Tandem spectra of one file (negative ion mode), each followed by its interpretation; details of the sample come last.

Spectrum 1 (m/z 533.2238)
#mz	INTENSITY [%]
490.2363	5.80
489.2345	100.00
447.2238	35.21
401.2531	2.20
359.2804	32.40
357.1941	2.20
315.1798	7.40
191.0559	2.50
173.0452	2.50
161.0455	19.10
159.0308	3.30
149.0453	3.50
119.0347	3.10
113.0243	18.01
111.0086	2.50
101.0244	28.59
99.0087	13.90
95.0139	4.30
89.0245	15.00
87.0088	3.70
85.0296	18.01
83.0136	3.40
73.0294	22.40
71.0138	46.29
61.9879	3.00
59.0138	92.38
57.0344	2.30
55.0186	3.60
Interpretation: Ion C24H37O13-, likely [M-H]- of C24H38O13; structure open. Energy setting: 27.5.
Peak assignments: 59.0138 = C2H3O2-; 71.0138 = C3H3O2-; 73.0294 = C3H5O2-; 85.0296 = C4H5O2-; 89.0245 = C3H5O3-; 95.0139 = C5H3O2-; 99.0087 = C4H3O3-; 101.0244 = C4H5O3-; 113.0243 = C5H5O3-; 161.0455 = C6H9O5-; 447.2238 = C21H35O10- (loss of C3H2O3); 489.2345 = C23H37O11- (loss of CO2)

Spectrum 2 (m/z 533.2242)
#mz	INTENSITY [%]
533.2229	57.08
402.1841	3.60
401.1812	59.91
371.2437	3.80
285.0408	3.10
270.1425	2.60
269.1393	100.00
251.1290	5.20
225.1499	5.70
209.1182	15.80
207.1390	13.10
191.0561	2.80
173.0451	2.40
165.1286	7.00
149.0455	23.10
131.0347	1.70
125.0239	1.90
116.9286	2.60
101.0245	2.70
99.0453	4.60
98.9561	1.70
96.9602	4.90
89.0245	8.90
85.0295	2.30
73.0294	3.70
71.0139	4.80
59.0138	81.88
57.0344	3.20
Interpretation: Composition C24H37O13-; not identified further. Energy setting: 27.5.
Peak assignments: 59.0138 = C2H3O2-; 71.0139 = C3H3O2-; 89.0245 = C3H5O3-; 99.0453 = C5H7O2-; 149.0455 = C5H9O5-; 165.1286 = C11H17O-; 207.1390 = C13H19O2-; 209.1182 = C12H17O3-; 225.1499 = C13H21O3-; 251.1290 = C14H19O4-; 269.1393 = C14H21O5-; 401.1812 = C19H29O9- (loss of C5H8O4); 533.2229 = precursor

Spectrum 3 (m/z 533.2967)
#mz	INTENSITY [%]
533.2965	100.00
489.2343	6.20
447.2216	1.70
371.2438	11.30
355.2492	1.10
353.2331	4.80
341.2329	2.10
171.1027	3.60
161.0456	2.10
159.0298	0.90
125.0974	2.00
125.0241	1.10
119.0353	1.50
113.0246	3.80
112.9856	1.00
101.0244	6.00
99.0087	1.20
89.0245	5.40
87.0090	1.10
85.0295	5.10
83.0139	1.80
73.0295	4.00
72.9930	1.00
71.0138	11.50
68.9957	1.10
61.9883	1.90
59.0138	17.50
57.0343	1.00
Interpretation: Composition C26H45O11-; not identified further. Energy setting: 27.5.
Peak assignments: 57.0343 = C3H5O-; 59.0138 = C2H3O2-; 71.0138 = C3H3O2-; 72.9930 = C2HO3-; 73.0295 = C3H5O2-; 83.0139 = C4H3O2-; 85.0295 = C4H5O2-; 87.0090 = C3H3O3-; 89.0245 = C3H5O3-; 99.0087 = C4H3O3-; 101.0244 = C4H5O3-; 113.0246 = C5H5O3-; 119.0353 = C4H7O4-; 125.0241 = C6H5O3-; 125.0974 = C8H13O-; 159.0298 = C6H7O5-; 161.0456 = C6H9O5-; 171.1027 = C9H15O3-; 341.2329 = C19H33O5- (loss of C7H12O6); 353.2331 = C20H33O5- (loss of C6H12O6); 355.2492 = C20H35O5- (loss of C6H10O6); 371.2438 = C20H35O6- (loss of C6H10O5); 489.2343 = C23H37O11- (loss of C3H8); 533.2965 = precursor

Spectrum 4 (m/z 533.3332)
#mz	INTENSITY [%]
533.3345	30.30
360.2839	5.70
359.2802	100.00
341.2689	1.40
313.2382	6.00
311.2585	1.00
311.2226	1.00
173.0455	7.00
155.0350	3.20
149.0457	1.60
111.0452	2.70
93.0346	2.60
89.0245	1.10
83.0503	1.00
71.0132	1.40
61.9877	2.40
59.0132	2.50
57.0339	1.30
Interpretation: The ion is best explained as C27H49O10-. Energy setting: 27.5.
Peak assignments: 173.0455 = C7H9O5-; 313.2382 = C18H33O4-; 359.2802 = C20H39O5- (loss of C7H10O5); 533.3345 = precursor

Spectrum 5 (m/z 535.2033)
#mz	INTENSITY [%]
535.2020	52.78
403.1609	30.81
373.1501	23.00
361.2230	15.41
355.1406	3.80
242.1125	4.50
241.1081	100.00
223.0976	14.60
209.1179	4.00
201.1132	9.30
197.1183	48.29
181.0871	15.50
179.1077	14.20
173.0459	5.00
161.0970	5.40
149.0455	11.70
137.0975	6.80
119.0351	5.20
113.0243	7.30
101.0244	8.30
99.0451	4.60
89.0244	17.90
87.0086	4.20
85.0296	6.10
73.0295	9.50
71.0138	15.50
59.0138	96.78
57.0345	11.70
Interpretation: Composition C23H35O14-; not identified further. Energy setting: 27.5.
Peak assignments: 57.0345 = C3H5O-; 59.0138 = C2H3O2-; 71.0138 = C3H3O2-; 73.0295 = C3H5O2-; 85.0296 = C4H5O2-; 87.0086 = C3H3O3-; 89.0244 = C3H5O3-; 99.0451 = C5H7O2-; 101.0244 = C4H5O3-; 113.0243 = C5H5O3-; 119.0351 = C4H7O4-; 137.0975 = C9H13O-; 149.0455 = C5H9O5-; 161.0970 = C11H13O-; 173.0459 = C7H9O5-; 179.1077 = C11H15O2-; 181.0871 = C10H13O3-; 197.1183 = C11H17O3-; 201.1132 = C10H17O4-; 209.1179 = C12H17O3-; 223.0976 = C12H15O4-; 241.1081 = C12H17O5-; 373.1501 = C17H25O9- (loss of C6H10O5); 403.1609 = C18H27O10- (loss of C5H8O4); 535.2020 = precursor

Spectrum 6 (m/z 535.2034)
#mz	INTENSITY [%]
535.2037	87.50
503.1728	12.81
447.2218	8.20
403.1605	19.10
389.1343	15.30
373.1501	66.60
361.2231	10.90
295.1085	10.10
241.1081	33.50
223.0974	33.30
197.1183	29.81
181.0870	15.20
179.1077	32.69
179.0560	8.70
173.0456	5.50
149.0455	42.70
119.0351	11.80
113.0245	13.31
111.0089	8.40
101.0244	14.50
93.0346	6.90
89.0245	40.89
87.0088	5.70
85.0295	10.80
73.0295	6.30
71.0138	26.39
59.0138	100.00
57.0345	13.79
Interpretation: Composition C23H35O14-; not identified further. Energy setting: 27.5.
Peak assignments: 57.0345 = C3H5O-; 59.0138 = C2H3O2-; 71.0138 = C3H3O2-; 73.0295 = C3H5O2-; 85.0295 = C4H5O2-; 87.0088 = C3H3O3-; 89.0245 = C3H5O3-; 93.0346 = C6H5O-; 101.0244 = C4H5O3-; 111.0089 = C5H3O3-; 113.0245 = C5H5O3-; 119.0351 = C4H7O4-; 149.0455 = C5H9O5-; 173.0456 = C7H9O5-; 179.0560 = C6H11O6-; 179.1077 = C11H15O2-; 181.0870 = C10H13O3-; 197.1183 = C11H17O3-; 223.0974 = C12H15O4-; 241.1081 = C12H17O5-; 373.1501 = C17H25O9- (loss of C6H10O5); 403.1605 = C18H27O10- (loss of C5H8O4); 535.2037 = precursor

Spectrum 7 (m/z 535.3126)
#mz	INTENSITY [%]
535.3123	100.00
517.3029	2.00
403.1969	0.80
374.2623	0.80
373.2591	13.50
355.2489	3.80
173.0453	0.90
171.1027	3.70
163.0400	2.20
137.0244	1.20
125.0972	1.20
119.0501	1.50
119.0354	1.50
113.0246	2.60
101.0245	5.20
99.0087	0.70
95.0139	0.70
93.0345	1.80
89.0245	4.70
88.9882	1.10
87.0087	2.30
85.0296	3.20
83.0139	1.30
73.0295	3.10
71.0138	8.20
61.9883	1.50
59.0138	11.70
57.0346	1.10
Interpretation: Composition C26H47O11-; not identified further. Energy setting: 27.5.
Peak assignments: 57.0346 = C3H5O-; 59.0138 = C2H3O2-; 71.0138 = C3H3O2-; 73.0295 = C3H5O2-; 83.0139 = C4H3O2-; 85.0296 = C4H5O2-; 87.0087 = C3H3O3-; 88.9882 = C2HO4-; 89.0245 = C3H5O3-; 93.0345 = C6H5O-; 95.0139 = C5H3O2-; 99.0087 = C4H3O3-; 101.0245 = C4H5O3-; 113.0246 = C5H5O3-; 119.0354 = C4H7O4-; 119.0501 = C8H7O-; 125.0972 = C8H13O-; 137.0244 = C7H5O3-; 163.0400 = C9H7O3-; 171.1027 = C9H15O3-; 173.0453 = C7H9O5-; 355.2489 = C20H35O5- (loss of C6H12O6); 373.2591 = C20H37O6- (loss of C6H10O5); 403.1969 = C19H31O9- (loss of C7H16O2); 517.3029 = C26H45O10- (loss of H2O); 535.3123 = precursor

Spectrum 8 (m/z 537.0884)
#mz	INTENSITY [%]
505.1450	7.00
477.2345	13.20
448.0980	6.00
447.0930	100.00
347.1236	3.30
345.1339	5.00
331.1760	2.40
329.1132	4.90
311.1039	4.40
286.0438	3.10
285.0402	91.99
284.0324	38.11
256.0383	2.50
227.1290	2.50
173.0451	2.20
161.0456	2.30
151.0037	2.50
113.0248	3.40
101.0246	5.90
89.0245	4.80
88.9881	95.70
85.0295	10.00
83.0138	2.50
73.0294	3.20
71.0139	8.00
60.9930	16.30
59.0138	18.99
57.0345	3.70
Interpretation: Tentative composition C23H21O15-. Energy setting: 27.5.
Peak assignments: 59.0138 = C2H3O2-; 60.9930 = CHO3-; 71.0139 = C3H3O2-; 85.0295 = C4H5O2-; 88.9881 = C2HO4-; 89.0245 = C3H5O3-; 101.0246 = C4H5O3-; 284.0324 = C15H8O6-•; 285.0402 = C15H9O6-; 447.0930 = C21H19O11- (loss of C2H2O4)

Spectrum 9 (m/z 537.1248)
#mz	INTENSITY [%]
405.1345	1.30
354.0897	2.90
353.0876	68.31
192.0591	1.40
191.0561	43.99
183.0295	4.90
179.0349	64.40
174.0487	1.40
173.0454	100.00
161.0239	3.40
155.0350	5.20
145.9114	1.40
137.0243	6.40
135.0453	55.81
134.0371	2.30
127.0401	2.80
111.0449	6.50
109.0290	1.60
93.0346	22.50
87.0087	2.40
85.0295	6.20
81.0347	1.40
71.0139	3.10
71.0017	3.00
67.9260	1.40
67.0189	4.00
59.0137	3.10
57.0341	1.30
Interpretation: Ion C24H25O14-, likely [M-H]- of C24H26O14; structure open. Likely class: Organooxygen compounds. Energy setting: 27.5.
Peak assignments: 67.0189 = C4H3O-; 85.0295 = C4H5O2-; 93.0346 = C6H5O-; 111.0449 = C6H7O2-; 135.0453 = C8H7O2-; 137.0243 = C7H5O3-; 155.0350 = C7H7O4-; 173.0454 = C7H9O5-; 179.0349 = C9H7O4-; 183.0295 = C8H7O5-; 191.0561 = C7H11O6-; 353.0876 = C16H17O9- (loss of C8H8O5)

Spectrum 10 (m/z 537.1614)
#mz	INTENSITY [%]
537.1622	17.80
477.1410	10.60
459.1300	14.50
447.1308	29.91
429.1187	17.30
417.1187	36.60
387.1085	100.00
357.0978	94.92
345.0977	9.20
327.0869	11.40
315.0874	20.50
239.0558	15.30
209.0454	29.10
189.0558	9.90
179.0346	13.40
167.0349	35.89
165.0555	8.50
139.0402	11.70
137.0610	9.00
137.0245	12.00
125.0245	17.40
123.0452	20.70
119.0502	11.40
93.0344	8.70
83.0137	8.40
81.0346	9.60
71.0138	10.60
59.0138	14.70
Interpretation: Composition C25H29O13-; not identified further. Energy setting: 27.5.
Peak assignments: 59.0138 = C2H3O2-; 71.0138 = C3H3O2-; 81.0346 = C5H5O-; 83.0137 = C4H3O2-; 93.0344 = C6H5O-; 119.0502 = C8H7O-; 123.0452 = C7H7O2-; 125.0245 = C6H5O3-; 137.0245 = C7H5O3-; 137.0610 = C8H9O2-; 139.0402 = C7H7O3-; 165.0555 = C9H9O3-; 167.0349 = C8H7O4-; 179.0346 = C9H7O4-; 189.0558 = C11H9O3-; 209.0454 = C10H9O5-; 239.0558 = C11H11O6-; 315.0874 = C17H15O6-; 345.0977 = C18H17O7- (loss of C7H12O6); 357.0978 = C19H17O7- (loss of C6H12O6); 387.1085 = C20H19O8- (loss of C5H10O5); 417.1187 = C21H21O9- (loss of C4H8O4); 429.1187 = C22H21O9- (loss of C3H8O4); 447.1308 = C22H23O10- (loss of C3H6O3); 459.1300 = C23H23O10- (loss of C2H6O3); 477.1410 = C23H25O11- (loss of C2H4O2); 537.1622 = precursor

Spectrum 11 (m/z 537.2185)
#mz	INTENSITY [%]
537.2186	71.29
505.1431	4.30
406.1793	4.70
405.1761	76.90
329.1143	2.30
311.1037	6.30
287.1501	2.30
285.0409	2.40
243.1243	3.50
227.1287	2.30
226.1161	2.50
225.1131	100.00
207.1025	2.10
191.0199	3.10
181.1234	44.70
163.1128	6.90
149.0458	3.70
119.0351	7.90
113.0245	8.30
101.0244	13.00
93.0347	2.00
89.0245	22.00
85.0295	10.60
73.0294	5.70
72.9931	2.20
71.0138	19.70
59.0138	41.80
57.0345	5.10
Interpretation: Ion C23H37O14-, likely [M-H]- of C23H38O14; structure open. Energy setting: 27.5.
Peak assignments: 57.0345 = C3H5O-; 59.0138 = C2H3O2-; 71.0138 = C3H3O2-; 73.0294 = C3H5O2-; 85.0295 = C4H5O2-; 89.0245 = C3H5O3-; 101.0244 = C4H5O3-; 113.0245 = C5H5O3-; 119.0351 = C4H7O4-; 163.1128 = C11H15O-; 181.1234 = C11H17O2-; 225.1131 = C12H17O4-; 405.1761 = C18H29O10- (loss of C5H8O4); 537.2186 = precursor

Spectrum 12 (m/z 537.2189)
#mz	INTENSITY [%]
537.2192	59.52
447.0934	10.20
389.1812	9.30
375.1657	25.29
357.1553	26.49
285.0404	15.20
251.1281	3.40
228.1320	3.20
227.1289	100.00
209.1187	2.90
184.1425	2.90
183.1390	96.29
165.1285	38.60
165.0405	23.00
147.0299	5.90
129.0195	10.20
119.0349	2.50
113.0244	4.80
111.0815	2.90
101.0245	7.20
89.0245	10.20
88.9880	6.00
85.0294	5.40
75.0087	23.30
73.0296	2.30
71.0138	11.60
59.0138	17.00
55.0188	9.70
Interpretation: Tentative composition C23H37O14-. Energy setting: 27.5.
Peak assignments: 55.0188 = C3H3O-; 59.0138 = C2H3O2-; 71.0138 = C3H3O2-; 75.0087 = C2H3O3-; 85.0294 = C4H5O2-; 88.9880 = C2HO4-; 89.0245 = C3H5O3-; 101.0245 = C4H5O3-; 113.0244 = C5H5O3-; 129.0195 = C5H5O4-; 147.0299 = C5H7O5-; 165.0405 = C5H9O6-; 165.1285 = C11H17O-; 183.1390 = C11H19O2-; 227.1289 = C12H19O4-; 285.0404 = C15H9O6-; 357.1553 = C17H25O8- (loss of C6H12O6); 375.1657 = C17H27O9- (loss of C6H10O5); 389.1812 = C18H29O9- (loss of C5H8O5); 537.2192 = precursor

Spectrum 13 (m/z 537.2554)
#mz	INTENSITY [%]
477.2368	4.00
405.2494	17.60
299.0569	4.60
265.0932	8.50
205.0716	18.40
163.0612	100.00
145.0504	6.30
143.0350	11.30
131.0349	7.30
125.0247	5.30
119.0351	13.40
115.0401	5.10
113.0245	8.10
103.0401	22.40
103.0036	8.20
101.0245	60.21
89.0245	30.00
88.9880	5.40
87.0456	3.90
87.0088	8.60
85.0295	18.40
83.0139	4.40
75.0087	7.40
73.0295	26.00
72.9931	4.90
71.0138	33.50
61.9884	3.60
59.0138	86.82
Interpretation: Composition C24H41O13-; not identified further. Energy setting: 27.5.
Peak assignments: 59.0138 = C2H3O2-; 71.0138 = C3H3O2-; 72.9931 = C2HO3-; 73.0295 = C3H5O2-; 75.0087 = C2H3O3-; 83.0139 = C4H3O2-; 85.0295 = C4H5O2-; 87.0088 = C3H3O3-; 88.9880 = C2HO4-; 89.0245 = C3H5O3-; 101.0245 = C4H5O3-; 103.0036 = C3H3O4-; 103.0401 = C4H7O3-; 113.0245 = C5H5O3-; 115.0401 = C5H7O3-; 119.0351 = C4H7O4-; 125.0247 = C6H5O3-; 131.0349 = C5H7O4-; 143.0350 = C6H7O4-; 145.0504 = C6H9O4-; 163.0612 = C6H11O5-; 205.0716 = C8H13O6-; 265.0932 = C10H17O8-; 405.2494 = C20H37O8- (loss of C4H4O5)

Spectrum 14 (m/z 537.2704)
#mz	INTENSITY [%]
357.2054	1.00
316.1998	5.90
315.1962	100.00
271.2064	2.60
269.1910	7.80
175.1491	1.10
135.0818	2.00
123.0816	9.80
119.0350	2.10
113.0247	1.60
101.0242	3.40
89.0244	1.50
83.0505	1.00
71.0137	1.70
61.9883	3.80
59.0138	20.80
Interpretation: Ion C28H41O10-, likely [M-H]- of C28H42O10; structure open. Likely class: Prenol lipids. Energy setting: 27.5.
Peak assignments: 59.0138 = C2H3O2-; 123.0816 = C8H11O-; 269.1910 = C19H25O-; 315.1962 = C20H27O3-

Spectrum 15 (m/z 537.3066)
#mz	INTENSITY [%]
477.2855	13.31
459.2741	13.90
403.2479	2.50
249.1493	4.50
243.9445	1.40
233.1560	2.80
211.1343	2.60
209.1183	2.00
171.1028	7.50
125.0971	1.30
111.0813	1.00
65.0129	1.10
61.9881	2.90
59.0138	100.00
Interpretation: Composition C29H45O9-; not identified further. Energy setting: 27.5.
Peak assignments: 59.0138 = C2H3O2-; 171.1028 = C9H15O3-; 249.1493 = C15H21O3-; 477.2855 = C27H41O7- (loss of C2H4O2)

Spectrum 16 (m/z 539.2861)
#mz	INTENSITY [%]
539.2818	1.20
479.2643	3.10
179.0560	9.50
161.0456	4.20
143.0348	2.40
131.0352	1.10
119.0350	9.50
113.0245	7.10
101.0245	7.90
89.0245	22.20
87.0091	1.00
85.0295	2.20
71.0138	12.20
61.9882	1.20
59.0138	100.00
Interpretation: Composition C28H43O10-; not identified further. Energy setting: 27.5.
Peak assignments: 59.0138 = C2H3O2-; 71.0138 = C3H3O2-; 89.0245 = C3H5O3-; 101.0245 = C4H5O3-; 113.0245 = C5H5O3-; 119.0350 = C4H7O4-; 161.0456 = C6H9O5-; 179.0560 = C6H11O6-; 539.2818 = precursor

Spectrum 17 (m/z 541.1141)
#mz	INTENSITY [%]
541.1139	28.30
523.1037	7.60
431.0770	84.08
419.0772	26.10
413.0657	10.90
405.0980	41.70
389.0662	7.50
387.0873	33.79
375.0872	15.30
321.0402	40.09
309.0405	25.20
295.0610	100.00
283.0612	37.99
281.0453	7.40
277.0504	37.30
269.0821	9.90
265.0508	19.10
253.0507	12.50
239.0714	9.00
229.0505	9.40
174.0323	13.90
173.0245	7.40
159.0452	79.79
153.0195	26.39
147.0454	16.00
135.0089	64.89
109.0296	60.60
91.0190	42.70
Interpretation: Ion C30H21O10-, likely [M-H]- of C30H22O10; structure open. Energy setting: 27.5.
Peak assignments: 109.0296 = C6H5O2-; 147.0454 = C9H7O2-; 153.0195 = C7H5O4-; 159.0452 = C10H7O2-; 174.0323 = C10H6O3-•; 229.0505 = C13H9O4-; 239.0714 = C15H11O3-; 253.0507 = C15H9O4-; 265.0508 = C16H9O4-; 269.0821 = C16H13O4-; 277.0504 = C17H9O4-; 281.0453 = C16H9O5-; 283.0612 = C16H11O5-; 295.0610 = C17H11O5-; 309.0405 = C17H9O6-; 375.0872 = C22H15O6- (loss of C8H6O4); 387.0873 = C23H15O6- (loss of C7H6O4); 389.0662 = C22H13O7- (loss of C8H8O3); 405.0980 = C23H17O7- (loss of C7H4O3); 419.0772 = C23H15O8- (loss of C7H6O2); 431.0770 = C24H15O8- (loss of C6H6O2); 523.1037 = C30H19O9- (loss of H2O); 541.1139 = precursor
Candidates for C30H22O10 [M-H]-, with the chance of each: O=C1c2ccc(O)cc2OC2c3cc(O)c(O)cc3C(c3ccc(O)c(O)c3)C(C(=O)c3ccc(O)cc3O)C12 0.04; O=C(C1=Cc2cc(O)c(O)cc2C(c2ccc(O)c(O)c2)C1C(=O)c1ccc(O)cc1O)c1ccc(O)cc1O (in silico) 0.03; O=C1c2ccc(O)cc2OC(c2ccc(O)c(O)c2)C1C1C(=O)c2ccc(O)cc2OC1c1ccc(O)c(O)c1 0.03; not listed 0.90

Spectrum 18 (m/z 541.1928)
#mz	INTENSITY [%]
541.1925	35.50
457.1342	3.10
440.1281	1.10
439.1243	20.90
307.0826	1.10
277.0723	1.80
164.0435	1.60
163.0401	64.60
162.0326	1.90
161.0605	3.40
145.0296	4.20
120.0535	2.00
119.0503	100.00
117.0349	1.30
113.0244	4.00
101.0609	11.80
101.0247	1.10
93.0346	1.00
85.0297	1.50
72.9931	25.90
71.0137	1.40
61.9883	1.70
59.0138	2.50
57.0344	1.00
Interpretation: Composition C25H33O13-; not identified further. Energy setting: 27.5.
Peak assignments: 72.9931 = C2HO3-; 101.0609 = C5H9O2-; 113.0244 = C5H5O3-; 119.0503 = C8H7O-; 145.0296 = C9H5O2-; 163.0401 = C9H7O3-; 439.1243 = C20H23O11- (loss of C5H10O2); 541.1925 = precursor

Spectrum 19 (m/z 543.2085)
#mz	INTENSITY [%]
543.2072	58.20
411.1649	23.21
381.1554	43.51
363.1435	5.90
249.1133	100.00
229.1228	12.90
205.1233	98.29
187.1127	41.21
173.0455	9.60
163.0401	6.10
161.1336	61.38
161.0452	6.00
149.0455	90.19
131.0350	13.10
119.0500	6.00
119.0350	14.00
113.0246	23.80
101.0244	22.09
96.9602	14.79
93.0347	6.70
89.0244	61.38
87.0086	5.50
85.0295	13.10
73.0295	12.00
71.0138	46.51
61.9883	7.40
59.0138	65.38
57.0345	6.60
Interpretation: Composition C25H35O13-; not identified further. Energy setting: 27.5.
Peak assignments: 57.0345 = C3H5O-; 59.0138 = C2H3O2-; 71.0138 = C3H3O2-; 73.0295 = C3H5O2-; 85.0295 = C4H5O2-; 87.0086 = C3H3O3-; 89.0244 = C3H5O3-; 93.0347 = C6H5O-; 101.0244 = C4H5O3-; 113.0246 = C5H5O3-; 119.0350 = C4H7O4-; 119.0500 = C8H7O-; 131.0350 = C5H7O4-; 149.0455 = C5H9O5-; 161.0452 = C6H9O5-; 161.1336 = C12H17-; 163.0401 = C9H7O3-; 173.0455 = C7H9O5-; 187.1127 = C13H15O-; 205.1233 = C13H17O2-; 249.1133 = C14H17O4-; 381.1554 = C19H25O8- (loss of C6H10O5); 543.2072 = precursor

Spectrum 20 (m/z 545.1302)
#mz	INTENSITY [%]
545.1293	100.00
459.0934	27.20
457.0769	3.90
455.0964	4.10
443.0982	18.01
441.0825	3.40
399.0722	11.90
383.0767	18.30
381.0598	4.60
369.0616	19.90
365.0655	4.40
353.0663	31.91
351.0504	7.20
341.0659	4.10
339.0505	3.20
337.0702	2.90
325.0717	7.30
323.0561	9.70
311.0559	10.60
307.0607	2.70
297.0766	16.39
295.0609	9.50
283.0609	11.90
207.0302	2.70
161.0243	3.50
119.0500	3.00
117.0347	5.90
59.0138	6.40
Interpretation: Ion C26H25O13-, likely [M-H]- of C26H26O13; structure open. Likely class: Flavonoids. Energy setting: 27.5.
Peak assignments: 59.0138 = C2H3O2-; 117.0347 = C8H5O-; 119.0500 = C8H7O-; 161.0243 = C9H5O3-; 207.0302 = C10H7O5-; 283.0609 = C16H11O5-; 295.0609 = C17H11O5-; 297.0766 = C17H13O5-; 311.0559 = C17H11O6-; 323.0561 = C18H11O6-; 325.0717 = C18H13O6-; 353.0663 = C19H13O7- (loss of C7H12O6); 369.0616 = C19H13O8- (loss of C7H12O5); 383.0767 = C20H15O8- (loss of C6H10O5); 399.0722 = C20H15O9- (loss of C6H10O4); 441.0825 = C22H17O10- (loss of C4H8O3); 443.0982 = C22H19O10- (loss of C4H6O3); 459.0934 = C22H19O11- (loss of C4H6O2); 545.1293 = precursor

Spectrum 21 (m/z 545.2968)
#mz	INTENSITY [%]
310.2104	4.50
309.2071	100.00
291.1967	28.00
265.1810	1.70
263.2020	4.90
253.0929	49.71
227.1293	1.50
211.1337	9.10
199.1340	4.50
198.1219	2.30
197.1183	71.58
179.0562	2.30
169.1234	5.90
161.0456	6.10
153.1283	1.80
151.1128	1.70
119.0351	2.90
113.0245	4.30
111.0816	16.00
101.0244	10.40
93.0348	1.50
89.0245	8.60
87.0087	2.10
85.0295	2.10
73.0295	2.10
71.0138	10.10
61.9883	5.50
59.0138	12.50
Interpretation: Composition C27H45O11-; not identified further. Energy setting: 27.5.
Peak assignments: 59.0138 = C2H3O2-; 71.0138 = C3H3O2-; 89.0245 = C3H5O3-; 101.0244 = C4H5O3-; 111.0816 = C7H11O-; 113.0245 = C5H5O3-; 161.0456 = C6H9O5-; 169.1234 = C10H17O2-; 197.1183 = C11H17O3-; 199.1340 = C11H19O3-; 211.1337 = C12H19O3-; 253.0929 = C9H17O8-; 263.2020 = C17H27O2-; 291.1967 = C18H27O3-; 309.2071 = C18H29O4-

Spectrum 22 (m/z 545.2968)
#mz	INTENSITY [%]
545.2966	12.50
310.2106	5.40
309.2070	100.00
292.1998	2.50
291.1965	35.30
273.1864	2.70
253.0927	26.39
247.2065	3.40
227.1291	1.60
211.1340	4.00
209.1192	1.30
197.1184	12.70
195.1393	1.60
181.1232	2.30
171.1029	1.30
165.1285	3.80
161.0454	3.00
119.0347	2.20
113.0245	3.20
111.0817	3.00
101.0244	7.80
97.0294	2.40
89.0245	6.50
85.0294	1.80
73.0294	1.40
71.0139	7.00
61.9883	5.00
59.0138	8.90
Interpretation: Composition C27H45O11-; not identified further. Energy setting: 27.5.
Peak assignments: 59.0138 = C2H3O2-; 71.0139 = C3H3O2-; 89.0245 = C3H5O3-; 101.0244 = C4H5O3-; 197.1184 = C11H17O3-; 211.1340 = C12H19O3-; 253.0927 = C9H17O8-; 291.1965 = C18H27O3-; 309.2070 = C18H29O4-; 545.2966 = precursor

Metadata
Species named by the depositors: Biancaea decapetala
Instrument: Q Exactive
Data set: Reference metabolome of Biancaea decapetala, several tissues, redundant spectra removed
